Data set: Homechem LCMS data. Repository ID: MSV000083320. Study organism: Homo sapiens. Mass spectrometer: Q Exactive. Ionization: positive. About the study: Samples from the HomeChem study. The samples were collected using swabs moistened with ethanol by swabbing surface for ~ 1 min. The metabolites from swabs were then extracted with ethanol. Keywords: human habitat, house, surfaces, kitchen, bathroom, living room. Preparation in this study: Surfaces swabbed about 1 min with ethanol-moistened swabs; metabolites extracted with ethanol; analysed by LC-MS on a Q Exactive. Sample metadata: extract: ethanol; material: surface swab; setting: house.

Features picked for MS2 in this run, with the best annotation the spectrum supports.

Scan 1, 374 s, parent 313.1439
81.0700, int 4 C6H9+
91.0544, int 100 C7H7+
95.0858, int 4 C7H11+
99.0802, int 3
119.0853, int 3
141.0912, int 11 C8H13O2+
149.0235, int 46 C8H5O3+
153.0913, int 4
169.1226, int 9
Annotation: Ion formula C19H21O4+; adduct and structure open. Class: Benzene and substituted derivatives. Possibly formed in the source.

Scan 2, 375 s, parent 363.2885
81.0702, int 39 C6H9+
85.0650, int 14 C5H9O+
85.1013, int 49 C6H13+
89.0599, int 100
93.0699, int 24 C7H9+
95.0857, int 49 C7H11+
97.1013, int 12 C7H13+
99.0444, int 18 C5H7O2+
105.0701, int 20 C8H9+
107.0857, int 44 C8H11+
109.0649, int 14 C7H9O+
109.1014, int 44 C8H13+
111.0804, int 12 C7H11O+
119.0853, int 17 C9H11+
121.1012, int 27
123.0805, int 38
123.1170, int 17 C9H15+
125.0963, int 47
133.0862, int 41
133.1013, int 21
135.0806, int 13
135.1170, int 19 C10H15+
147.1169, int 21 C11H15+
149.1326, int 17 C11H17+
161.1325, int 22 C12H17+
195.1229, int 32
253.1416, int 15
345.2794, int 13 C23H37O2+ loss of H2O
Annotation: Ion formula probably C23H39O3+. Another ion of the same compound would help confirm this.

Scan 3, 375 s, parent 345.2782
81.0701, int 16 C6H9+
85.0652, int 5 C5H9O+
93.0700, int 11 C7H9+
95.0857, int 17 C7H11+
99.0443, int 6 C5H7O2+
105.0700, int 8 C8H9+
107.0857, int 17 C8H11+
109.1014, int 23 C8H13+
119.0858, int 11 C9H11+
121.1014, int 14
123.0806, int 12
123.1169, int 7 C9H15+
125.0962, int 100
133.1014, int 13
135.1169, int 10 C10H15+
145.1013, int 6 C11H13+
147.1168, int 11 C11H15+
149.1327, int 9 C11H17+
159.1171, int 8 C12H15+
161.1328, int 11 C12H17+
173.1326, int 5 C13H17+
175.1483, int 5 C13H19+
189.1643, int 5 C14H21+
201.1637, int 6 C15H21+
203.1797, int 6 C15H23+
217.1953, int 10 C16H25+
327.2691, int 6 C23H35O+ loss of H2O
345.2798, int 9 precursor
Annotation: Ion formula C23H37O2+; adduct and structure open.
Chance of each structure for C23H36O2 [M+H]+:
2,6,10,14-tetramethyl-18-oxononadeca-2,6,10,14-tetraenal, CC(=O)CCC=C(C)CCC=C(C)CCC=C(C)CCC=C(C)C=O, p=13%
something else, p=87%

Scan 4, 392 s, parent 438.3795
85.1014, int 33 C6H13+
89.0599, int 100
99.1166, int 3
111.1170, int 4
133.0860, int 54
151.0965, int 3
177.1123, int 9
195.1234, int 4 C8H19O5+
239.1492, int 27 C10H23O6+
421.3526, int 32 C23H49O6+ loss of NH3
Annotation: C23H52NO6+; most likely C23H48O6 as [M+NH4]+. No structure assigned. Class: Organooxygen compounds.
Chance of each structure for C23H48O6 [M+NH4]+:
2-[2-[2-[2-(2-tridecoxyethoxy)ethoxy]ethoxy]ethoxy]ethanol, CCCCCCCCCCCCCOCCOCCOCCOCCOCCO, p=30%
something else, p=70%

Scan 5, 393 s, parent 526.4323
83.0858, int 3
85.1014, int 28 C6H13+
89.0599, int 100
99.1169, int 3
111.1170, int 3
117.0910, int 4
133.0861, int 55
177.1124, int 14
271.2636, int 3
315.2896, int 3
327.2018, int 12 C14H31O8+
509.4054, int 18 C27H57O8+ loss of NH3
Annotation: C27H60NO8+; most likely C27H56O8 as [M+NH4]+. No structure assigned. Class: Organooxygen compounds.
Chance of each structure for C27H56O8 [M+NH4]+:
CCCCCCCCCCCCCOCCOCCOCCOCCOCCOCCOCCO, p=19%
CCCCCCCCCCCC(C)OCCOCCOCCOCCOCCOCCOCCO (in silico), p=10%
something else, p=71%

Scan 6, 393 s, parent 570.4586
85.1014, int 27 C6H13+
87.0443, int 6 C4H7O2+
89.0599, int 100 C4H9O2+
99.1168, int 3 C7H15+
111.1169, int 3 C8H15+
117.0911, int 5 C6H13O2+
133.0860, int 54
177.1123, int 15 C8H17O4+
271.2632, int 3 C17H35O2+
371.2278, int 8 C16H35O9+
553.4308, int 12 C29H61O9+ loss of NH3
570.4600, int 4 precursor
Annotation: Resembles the [M+NH4]+ spectrum of Polidocanol (CCCCCCCCCCCCOCCOCCOCCOCCOCCOCCOCCOCCOCCO, m/z 600.4681); the precursor differs by -CH2O. Likely C29H60O9, observed as [M+NH4]+. The formula is firmer than the structure.

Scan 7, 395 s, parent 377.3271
85.1014, int 49 C6H13+
89.0599, int 100
99.1169, int 4 C7H15+
107.0704, int 6 C4H11O3+
133.0861, int 46
151.0967, int 8 C6H15O4+
177.1124, int 10
195.1230, int 46 C8H19O5+
377.3266, int 15 precursor
Annotation: Ion formula C21H45O5+; adduct and structure open. Class: Organooxygen compounds.

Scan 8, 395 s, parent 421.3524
81.0703, int 3
83.0858, int 3 C6H11+
85.1014, int 31 C6H13+
87.0444, int 4 C4H7O2+
89.0598, int 100
99.1172, int 3 C7H15+
107.0704, int 3
111.1169, int 4 C8H15+
125.0606, int 5
133.0860, int 49
151.0965, int 4 C6H15O4+
177.1129, int 7
239.1490, int 20 C10H23O6+
421.3537, int 6 precursor
Annotation: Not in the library, but it fragments like Laureth-5 (CCCCCCCCCCCCOCCOCCOCCOCCOCCO) offset by +14.0157 = +CH2. Ion C23H49O6+, neutral C23H48O6. Likely change: one more CH2 (methylated form or homolog). Treat the relationship as a lead only. Co-elutes with 4, which gives this ion as a fragment: possibly formed in the source.
